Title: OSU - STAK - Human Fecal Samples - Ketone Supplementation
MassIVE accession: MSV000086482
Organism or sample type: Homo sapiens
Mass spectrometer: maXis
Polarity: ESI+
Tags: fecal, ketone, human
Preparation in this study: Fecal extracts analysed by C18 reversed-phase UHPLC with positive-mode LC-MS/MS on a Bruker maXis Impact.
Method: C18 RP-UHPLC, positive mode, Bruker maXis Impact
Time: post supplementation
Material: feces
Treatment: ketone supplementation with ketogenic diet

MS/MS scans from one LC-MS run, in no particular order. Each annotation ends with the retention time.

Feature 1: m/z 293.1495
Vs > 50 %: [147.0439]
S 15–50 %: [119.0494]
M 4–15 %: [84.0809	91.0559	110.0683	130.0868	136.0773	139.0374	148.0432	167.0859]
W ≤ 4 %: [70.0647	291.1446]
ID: C15H21N2O4+; most likely C15H20N2O4 as [M+H]+. No structure assigned. Estimated probability 0.97. Retention time: 2.1 min.
Annotated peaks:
  84.0809: C5H10N+
  119.0494: C8H7O+
  130.0868: C6H12NO2+
  147.0439: C9H7O2+
  167.0859: C13H11+
Chance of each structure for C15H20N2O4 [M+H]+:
  NC(CCCCNC(=O)C=Cc1ccc(O)cc1)C(=O)O (in silico): 0.14
  not listed: 0.86

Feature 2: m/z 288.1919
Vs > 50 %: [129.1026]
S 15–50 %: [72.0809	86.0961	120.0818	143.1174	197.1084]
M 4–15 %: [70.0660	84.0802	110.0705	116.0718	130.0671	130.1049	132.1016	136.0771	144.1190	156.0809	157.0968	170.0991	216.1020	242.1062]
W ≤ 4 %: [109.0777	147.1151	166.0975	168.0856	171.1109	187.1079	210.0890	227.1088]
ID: C13H26N3O4+; most likely C13H25N3O4 as [M+H]+. No structure assigned. Estimated probability 0.95. Retention time: 2.5 min.
Annotated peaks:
  70.0660: C4H8N+
  72.0809: C4H10N+
  84.0802: C5H10N+
  86.0961: C5H12N+
  110.0705: C5H8N3+
  120.0818: C8H10N+
  129.1026: C6H13N2O+
  132.1016: C6H14NO2+
  143.1174: C7H15N2O+
  156.0809: C11H10N+
  157.0968: C7H13N2O2+
Chance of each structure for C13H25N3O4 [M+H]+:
  Gly-Ile-Val, CCC(C)C(NC(=O)CN)C(=O)NC(C(=O)O)C(C)C: 0.07
  Gly-Val-Ile, CCC(C)C(NC(=O)C(NC(=O)CN)C(C)C)C(=O)O: 0.06
  not listed: 0.87

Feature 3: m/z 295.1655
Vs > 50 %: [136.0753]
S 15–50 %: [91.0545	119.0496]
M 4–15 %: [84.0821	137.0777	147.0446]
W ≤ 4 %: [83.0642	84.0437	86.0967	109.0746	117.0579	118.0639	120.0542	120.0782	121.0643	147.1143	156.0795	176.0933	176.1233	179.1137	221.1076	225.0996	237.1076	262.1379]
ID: [M+H]+ of C15H22N2O4: H-Tyr-Leu-OH, CC(C)CC(NC(=O)C(N)Cc1ccc(O)cc1)C(=O)O, or an isomer much like it. Estimated probability 0.94. Retention time: 2.3 min.
Annotated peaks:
  91.0545: C7H7+
  119.0496: C8H7O+
  136.0753: C8H10NO+
  147.0446: C9H7O2+
Chance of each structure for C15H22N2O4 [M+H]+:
  H-Tyr-Leu-OH, CC(C)CC(NC(=O)C(N)Cc1ccc(O)cc1)C(=O)O: 0.40
  H-Tyr-Ile-OH, CCC(C)C(NC(=O)C(N)Cc1ccc(O)cc1)C(=O)O: 0.09
  not listed: 0.51

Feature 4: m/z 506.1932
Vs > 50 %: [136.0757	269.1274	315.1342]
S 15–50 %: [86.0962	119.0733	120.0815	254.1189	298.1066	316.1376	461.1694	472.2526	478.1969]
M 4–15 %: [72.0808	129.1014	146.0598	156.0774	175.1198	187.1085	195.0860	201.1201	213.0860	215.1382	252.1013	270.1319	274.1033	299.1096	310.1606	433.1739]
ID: C27H28N3O7+; most likely C27H27N3O7 as [M+H]+. No structure assigned. Estimated probability 0.93. Retention time: 2.8 min.
Annotated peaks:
  72.0808: C4H10N+
  86.0962: C5H12N+
  119.0733: C8H9N+•
  120.0815: C8H10N+
  129.1014: C6H13N2O+
  136.0757: C8H10NO+
  146.0598: C9H8NO+
  156.0774: C6H10N3O2+
  187.1085: C8H15N2O3+
  195.0860: C7H15O6+
  215.1382: C10H19N2O3+
  252.1013: C16H14NO2+
  254.1189: C16H16NO2+
  269.1274: C16H17N2O2+
  274.1033: C10H16N3O6+
  298.1066: C17H16NO4+
  315.1342: C17H19N2O4+
  461.1694: C26H25N2O6+ loss of CH3NO
  478.1969: C26H28N3O6+ loss of CO
Chance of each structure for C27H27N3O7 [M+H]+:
  NC1Cc2ccc(O)c(c2)Oc2ccc(cc2)CC(C(=O)O)NC(=O)C(Cc2ccc(O)cc2)NC1=O (in silico): 0.14
  NC1Cc2ccc(cc2)Oc2cc(ccc2O)CC(C(=O)O)N=C(O)C(Cc2ccc(O)cc2)N=C1O (in silico): 0.03
  not listed: 0.83

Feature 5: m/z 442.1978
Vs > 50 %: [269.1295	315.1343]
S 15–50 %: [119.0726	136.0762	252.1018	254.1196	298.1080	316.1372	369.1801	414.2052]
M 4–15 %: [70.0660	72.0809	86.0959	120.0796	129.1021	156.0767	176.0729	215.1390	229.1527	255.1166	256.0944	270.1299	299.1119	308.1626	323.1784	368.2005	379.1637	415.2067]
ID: C23H28N3O6+; most likely C23H27N3O6 as [M+H]+. No structure assigned. Class: Carboxylic acids and derivatives. Estimated probability 0.95. Retention time: 2.7 min.
Annotated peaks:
  70.0660: C4H8N+
  72.0809: C4H10N+
  86.0959: C5H12N+
  119.0726: C8H9N+•
  129.1021: C6H13N2O+
  136.0762: C8H10NO+
  156.0767: C6H10N3O2+
  215.1390: C10H19N2O3+
  252.1018: C16H14NO2+
  255.1166: C20H15+
  269.1295: C16H17N2O2+
  298.1080: C17H16NO4+
  315.1343: C17H19N2O4+
  369.1801: C21H25N2O4+ loss of C2H3NO2
Chance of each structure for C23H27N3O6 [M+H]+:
  CC(C)C1NC(=O)C(N)Cc2ccc(O)c(c2)Oc2ccc(cc2)CC(C(=O)O)NC1=O (in silico): 0.17
  not listed: 0.83

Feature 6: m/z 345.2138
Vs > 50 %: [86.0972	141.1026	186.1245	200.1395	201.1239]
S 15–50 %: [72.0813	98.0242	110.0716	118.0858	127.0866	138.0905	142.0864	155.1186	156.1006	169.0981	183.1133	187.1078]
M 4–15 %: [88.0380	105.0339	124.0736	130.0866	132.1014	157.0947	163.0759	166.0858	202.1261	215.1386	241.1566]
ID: C15H29N4O5+; most likely C15H28N4O5 as [M+H]+. No structure assigned. Estimated probability 0.95. Retention time: 2.5 min.
Annotated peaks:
  72.0813: C4H10N+
  86.0972: C5H12N+
  98.0242: C4H4NO2+
  105.0339: C7H5O+
  110.0716: C5H8N3+
  118.0858: C5H12NO2+
  127.0866: C6H11N2O+
  130.0866: C6H12NO2+
  132.1014: C6H14NO2+
  141.1026: C7H13N2O+
  142.0864: C7H12NO2+
  155.1186: C8H15N2O+
  163.0759: C10H11O2+
  166.0858: C9H12NO2+
  169.0981: C8H13N2O2+
  183.1133: C9H15N2O2+
  186.1245: C8H16N3O2+
  187.1078: C8H15N2O3+
  200.1395: C9H18N3O2+
  201.1239: C9H17N2O3+
  215.1386: C10H19N2O3+
Chance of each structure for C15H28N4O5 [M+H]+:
  Asn-Leu-Val, CC(C)CC(NC(=O)C(N)CC(N)=O)C(=O)NC(C(=O)O)C(C)C: 0.07
  Asn-Val-Leu, CC(C)CC(NC(=O)C(NC(=O)C(N)CC(N)=O)C(C)C)C(=O)O: 0.05
  Leu-Asn-Val, CC(C)CC(N)C(=O)NC(CC(N)=O)C(=O)NC(C(=O)O)C(C)C: 0.04
  not listed: 0.84

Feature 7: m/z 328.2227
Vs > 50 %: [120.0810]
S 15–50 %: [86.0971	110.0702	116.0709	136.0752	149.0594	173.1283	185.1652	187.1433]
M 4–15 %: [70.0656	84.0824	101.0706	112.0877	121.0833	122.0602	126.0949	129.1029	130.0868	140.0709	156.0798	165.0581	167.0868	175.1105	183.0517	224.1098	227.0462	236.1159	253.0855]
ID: C16H30N3O4+; most likely C16H29N3O4 as [M+H]+. No structure assigned. Estimated probability 0.94. Retention time: 2.4 min.
Annotated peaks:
  70.0656: C4H8N+
  86.0971: C5H12N+
  101.0706: C4H9N2O+
  112.0877: C5H10N3+
  116.0709: C5H10NO2+
  120.0810: C8H10N+
  122.0602: C7H8NO+
  129.1029: C6H13N2O+
  130.0868: C6H12NO2+
  136.0752: C8H10NO+
  140.0709: C7H10NO2+
  149.0594: C9H9O2+
  173.1283: C8H17N2O2+
  183.0517: C8H9NO4+•
  185.1652: C10H21N2O+
  187.1433: C9H19N2O2+

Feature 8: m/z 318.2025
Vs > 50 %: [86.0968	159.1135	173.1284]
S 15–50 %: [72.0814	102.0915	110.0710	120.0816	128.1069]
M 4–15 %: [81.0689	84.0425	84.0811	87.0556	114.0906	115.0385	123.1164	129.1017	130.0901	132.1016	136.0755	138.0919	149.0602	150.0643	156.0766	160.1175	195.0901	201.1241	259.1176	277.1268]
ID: C14H28N3O5+; most likely C14H27N3O5 as [M+H]+. No structure assigned. Class: Carboxylic acids and derivatives. Estimated probability 0.94. Retention time: 2.5 min.
Annotated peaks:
  72.0814: C4H10N+
  84.0811: C5H10N+
  86.0968: C5H12N+
  87.0556: C3H7N2O+
  102.0915: C5H12NO+
  110.0710: C5H8N3+
  114.0906: C6H12NO+
  115.0385: C5H7O3+
  120.0816: C8H10N+
  123.1164: C9H15+
  128.1069: C7H14NO+
  129.1017: C6H13N2O+
  132.1016: C6H14NO2+
  136.0755: C8H10NO+
  138.0919: C8H12NO+
  149.0602: C9H9O2+
  156.0766: C6H10N3O2+
  159.1135: C7H15N2O2+
  173.1284: C8H17N2O2+
  201.1241: C9H17N2O3+
Chance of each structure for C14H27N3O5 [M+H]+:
  Ser-Val-Leu, CC(C)CC(NC(=O)C(NC(=O)C(N)CO)C(C)C)C(=O)O: 0.13
  Ser-Val-Ile, CCC(C)C(NC(=O)C(NC(=O)C(N)CO)C(C)C)C(=O)O: 0.07
  not listed: 0.80

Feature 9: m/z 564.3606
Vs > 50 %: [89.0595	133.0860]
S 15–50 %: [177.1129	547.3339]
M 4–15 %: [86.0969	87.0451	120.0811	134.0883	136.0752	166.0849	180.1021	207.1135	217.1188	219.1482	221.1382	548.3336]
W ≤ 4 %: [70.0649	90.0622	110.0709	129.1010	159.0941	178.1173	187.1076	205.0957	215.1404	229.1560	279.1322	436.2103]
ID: The ion is C24H54NO13+. Class: Organooxygen compounds. Estimated probability 1.00. Retention time: 3.4 min.
Annotated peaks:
  87.0451: C4H7O2+
  89.0595: C4H9O2+
  133.0860: C6H13O3+
  177.1129: C8H17O4+
  180.1021: C10H14NO2+
  221.1382: C10H21O5+
  547.3339: C24H51O13+ loss of NH3

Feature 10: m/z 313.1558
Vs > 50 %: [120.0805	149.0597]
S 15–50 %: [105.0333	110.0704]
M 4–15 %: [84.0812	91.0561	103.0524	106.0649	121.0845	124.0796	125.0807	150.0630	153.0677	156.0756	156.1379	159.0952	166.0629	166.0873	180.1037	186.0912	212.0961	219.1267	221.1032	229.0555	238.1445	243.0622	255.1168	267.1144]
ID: C18H21N2O3+; most likely C18H20N2O3 as [M+H]+. No structure assigned. Estimated probability 0.93. Retention time: 3.3 min.
Annotated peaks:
  84.0812: C5H10N+
  105.0333: C7H5O+
  106.0649: C7H8N+
  120.0805: C8H10N+
  149.0597: C9H9O2+
  166.0873: C9H12NO2+
  186.0912: C12H12NO+
Chance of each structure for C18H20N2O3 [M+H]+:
  Phe-Phe, NC(Cc1ccccc1)C(=O)NC(Cc1ccccc1)C(=O)O: 0.28
  not listed: 0.72

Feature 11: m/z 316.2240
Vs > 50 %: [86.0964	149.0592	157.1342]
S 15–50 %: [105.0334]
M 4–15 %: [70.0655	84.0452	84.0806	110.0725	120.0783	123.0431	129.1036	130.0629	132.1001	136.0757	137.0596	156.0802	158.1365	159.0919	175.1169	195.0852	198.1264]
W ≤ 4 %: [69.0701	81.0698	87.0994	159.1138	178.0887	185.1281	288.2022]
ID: C15H30N3O4+; most likely C15H29N3O4 as [M+H]+. No structure assigned. Estimated probability 0.92. Retention time: 3.0 min.
Annotated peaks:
  70.0655: C4H8N+
  84.0452: C4H6NO+
  84.0806: C5H10N+
  86.0964: C5H12N+
  105.0334: C7H5O+
  136.0757: C8H10NO+
  137.0596: C8H9O2+
  149.0592: C9H9O2+
  156.0802: C11H10N+
  157.1342: C8H17N2O+
  159.0919: C10H11N2+
Chance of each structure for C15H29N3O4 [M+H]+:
  Ala-Leu-Leu, CC(C)CC(NC(=O)C(CC(C)C)NC(=O)C(C)N)C(=O)O: 0.12
  Ala-Leu-Ile, CCC(C)C(NC(=O)C(CC(C)C)NC(=O)C(C)N)C(=O)O: 0.05
  Ala-Ile-Ile, CCC(C)C(NC(=O)C(NC(=O)C(C)N)C(C)CC)C(=O)O: 0.04
  Ala-Ile-Leu, CCC(C)C(NC(=O)C(C)N)C(=O)NC(CC(C)C)C(=O)O: 0.04
  not listed: 0.75

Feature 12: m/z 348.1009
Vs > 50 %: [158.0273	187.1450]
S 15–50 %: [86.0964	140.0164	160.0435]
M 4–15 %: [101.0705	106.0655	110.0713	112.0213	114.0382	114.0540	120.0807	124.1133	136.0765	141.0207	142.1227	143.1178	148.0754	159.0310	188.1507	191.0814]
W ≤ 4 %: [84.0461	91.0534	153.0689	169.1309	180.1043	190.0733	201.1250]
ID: C16H18N3O4S+; most likely C16H17N3O4S as [M+H]+. No structure assigned. Estimated probability 0.96. Retention time: 3.0 min.
Annotated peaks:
  86.0964: C5H12N+
  101.0705: C4H9N2O+
  106.0655: C7H8N+
  110.0713: C5H8N3+
  112.0213: C5H6NS+
  114.0382: C5H8NS+
  114.0540: C5H8NO2+
  120.0807: C8H10N+
  136.0765: C8H10NO+
  140.0164: C6H6NOS+
  148.0754: C9H10NO+
  158.0273: C6H8NO2S+
  160.0435: C6H10NO2S+
  191.0814: C10H11N2O2+

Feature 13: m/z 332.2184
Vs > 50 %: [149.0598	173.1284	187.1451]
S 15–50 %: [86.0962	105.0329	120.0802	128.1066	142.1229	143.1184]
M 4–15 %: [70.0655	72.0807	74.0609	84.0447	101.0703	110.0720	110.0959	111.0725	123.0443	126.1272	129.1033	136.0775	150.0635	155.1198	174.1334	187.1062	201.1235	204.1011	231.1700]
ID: C15H30N3O5+; most likely C15H29N3O5 as [M+H]+. No structure assigned. Estimated probability 0.95. Retention time: 2.5 min.
Annotated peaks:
  70.0655: C4H8N+
  72.0807: C4H10N+
  74.0609: C3H8NO+
  84.0447: C4H6NO+
  86.0962: C5H12N+
  101.0703: C4H9N2O+
  105.0329: C7H5O+
  110.0720: C5H8N3+
  110.0959: C7H12N+
  120.0802: C8H10N+
  123.0443: C7H7O2+
  126.1272: C8H16N+
  128.1066: C7H14NO+
  129.1033: C6H13N2O+
  142.1229: C8H16NO+
  143.1184: C7H15N2O+
  149.0598: C9H9O2+
  173.1284: C8H17N2O2+
  187.1451: C9H19N2O2+
  201.1235: C9H17N2O3+
  204.1011: C12H14NO2+
  231.1700: C11H23N2O3+
Chance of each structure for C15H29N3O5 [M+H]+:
  Thr-Val-Ile, CCC(C)C(NC(=O)C(NC(=O)C(N)C(C)O)C(C)C)C(=O)O: 0.09
  Thr-Val-Leu, CC(C)CC(NC(=O)C(NC(=O)C(N)C(C)O)C(C)C)C(=O)O: 0.04
  not listed: 0.87

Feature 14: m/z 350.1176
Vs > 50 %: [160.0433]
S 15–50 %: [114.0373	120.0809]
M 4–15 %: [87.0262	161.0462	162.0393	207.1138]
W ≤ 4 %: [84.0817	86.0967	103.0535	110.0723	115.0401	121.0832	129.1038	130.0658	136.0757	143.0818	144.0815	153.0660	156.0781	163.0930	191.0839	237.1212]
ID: C16H20N3O4S+; most likely C16H19N3O4S as [M+H]+. No structure assigned. Estimated probability 0.96. Retention time: 2.8 min.
Annotated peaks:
  87.0262: C4H7S+
  114.0373: C5H8NS+
  120.0809: C8H10N+
  160.0433: C6H10NO2S+
  207.1138: C11H15N2O2+
Chance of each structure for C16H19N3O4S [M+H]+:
  Ampicillin, CC1(C)SC2C(NC(=O)C(N)c3ccccc3)C(=O)N2C1C(=O)O: 0.30
  CC1(C)SC(C2NC(=O)C(c3ccccc3)NC2=O)NC1C(=O)O: 0.13
  not listed: 0.57

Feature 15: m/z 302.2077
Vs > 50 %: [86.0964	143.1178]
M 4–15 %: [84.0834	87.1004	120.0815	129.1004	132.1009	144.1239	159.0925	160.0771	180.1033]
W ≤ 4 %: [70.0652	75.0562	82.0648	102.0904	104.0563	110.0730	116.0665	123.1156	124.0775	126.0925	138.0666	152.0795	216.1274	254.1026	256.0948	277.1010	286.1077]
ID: C14H28N3O4+; most likely C14H27N3O4 as [M+H]+. No structure assigned. Estimated probability 0.96. Retention time: 3.1 min.
Annotated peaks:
  86.0964: C5H12N+
  120.0815: C8H10N+
  143.1178: C7H15N2O+
  159.0925: C10H11N2+
Chance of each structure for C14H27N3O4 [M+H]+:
  Gly-Ile-Ile, CCC(C)C(NC(=O)C(NC(=O)CN)C(C)CC)C(=O)O: 0.07
  Gly-Leu-Ile, CCC(C)C(NC(=O)C(CC(C)C)NC(=O)CN)C(=O)O: 0.04
  Gly-Ile-Leu, CCC(C)C(NC(=O)CN)C(=O)NC(CC(C)C)C(=O)O: 0.03
  not listed: 0.86

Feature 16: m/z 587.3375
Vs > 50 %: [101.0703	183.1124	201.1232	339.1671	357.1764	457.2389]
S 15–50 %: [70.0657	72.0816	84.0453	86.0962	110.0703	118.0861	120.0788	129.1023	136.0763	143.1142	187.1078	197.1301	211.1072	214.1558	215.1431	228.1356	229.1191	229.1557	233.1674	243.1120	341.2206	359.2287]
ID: C26H47N6O9+; most likely C26H46N6O9 as [M+H]+. No structure assigned. Estimated probability 0.92. Retention time: 3.2 min.
Annotated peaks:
  70.0657: C4H8N+
  72.0816: C4H10N+
  84.0453: C4H6NO+
  86.0962: C5H12N+
  101.0703: C4H9N2O+
  118.0861: C5H12NO2+
  129.1023: C6H13N2O+
  136.0763: C8H10NO+
  183.1124: C9H15N2O2+
  187.1078: C8H15N2O3+
  201.1232: C9H17N2O3+
  211.1072: C10H15N2O3+
  214.1558: C10H20N3O2+
  215.1431: C15H19O+
  229.1557: C11H21N2O3+
  339.1671: C15H23N4O5+
  341.2206: C18H31NO5+•
  357.1764: C15H25N4O6+
  359.2287: C16H31N4O5+
  457.2389: C19H33N6O7+

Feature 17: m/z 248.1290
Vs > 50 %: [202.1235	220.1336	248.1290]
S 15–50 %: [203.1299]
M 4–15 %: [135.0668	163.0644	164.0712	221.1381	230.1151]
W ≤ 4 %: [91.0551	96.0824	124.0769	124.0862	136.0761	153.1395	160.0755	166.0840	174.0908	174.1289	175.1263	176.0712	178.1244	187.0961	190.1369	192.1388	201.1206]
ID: The ion is C14H18NO3+. Estimated probability 0.99. Retention time: 3.1 min.
Annotated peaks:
  164.0712: C9H10NO2+ loss of C5H8O
  202.1235: C13H16NO+ loss of CH2O2
  220.1336: C13H18NO2+ loss of CO
  248.1290: C14H18NO3+ precursor

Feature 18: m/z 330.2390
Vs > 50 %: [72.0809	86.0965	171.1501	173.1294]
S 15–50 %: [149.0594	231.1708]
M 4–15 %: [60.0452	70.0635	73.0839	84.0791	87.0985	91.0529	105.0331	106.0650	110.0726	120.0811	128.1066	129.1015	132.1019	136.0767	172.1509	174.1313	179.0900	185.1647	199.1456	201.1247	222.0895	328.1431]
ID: C16H32N3O4+; most likely C16H31N3O4 as [M+H]+. No structure assigned. Estimated probability 0.97. Retention time: 2.9 min.
Annotated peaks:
  60.0452: C2H6NO+
  72.0809: C4H10N+
  86.0965: C5H12N+
  105.0331: C7H5O+
  106.0650: C7H8N+
  120.0811: C8H10N+
  128.1066: C7H14NO+
  129.1015: C6H13N2O+
  132.1019: C6H14NO2+
  136.0767: C8H10NO+
  149.0594: C9H9O2+
  171.1501: C9H19N2O+
  173.1294: C8H17N2O2+
  185.1647: C10H21N2O+
  231.1708: C11H23N2O3+ loss of C5H9NO
Chance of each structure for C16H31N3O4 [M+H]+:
  Val-Val-Ile, CCC(C)C(NC(=O)C(NC(=O)C(N)C(C)C)C(C)C)C(=O)O: 0.30
  Val-Val-Leu, CC(C)CC(NC(=O)C(NC(=O)C(N)C(C)C)C(C)C)C(=O)O: 0.09
  not listed: 0.61

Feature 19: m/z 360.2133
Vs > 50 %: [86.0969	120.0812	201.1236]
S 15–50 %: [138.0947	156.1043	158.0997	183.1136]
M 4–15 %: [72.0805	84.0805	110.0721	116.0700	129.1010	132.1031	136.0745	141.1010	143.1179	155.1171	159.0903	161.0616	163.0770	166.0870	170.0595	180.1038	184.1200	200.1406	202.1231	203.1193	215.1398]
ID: C16H30N3O6+; most likely C16H29N3O6 as [M+H]+. No structure assigned. Estimated probability 0.96. Retention time: 3.2 min.
Annotated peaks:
  72.0805: C4H10N+
  84.0805: C5H10N+
  86.0969: C5H12N+
  110.0721: C5H8N3+
  116.0700: C5H10NO2+
  120.0812: C8H10N+
  143.1179: C7H15N2O+
  155.1171: C8H15N2O+
  166.0870: C9H12NO2+
  170.0595: C11H8NO+
  183.1136: C9H15N2O2+
  201.1236: C9H17N2O3+
  202.1231: C13H16NO+
  215.1398: C10H19N2O3+
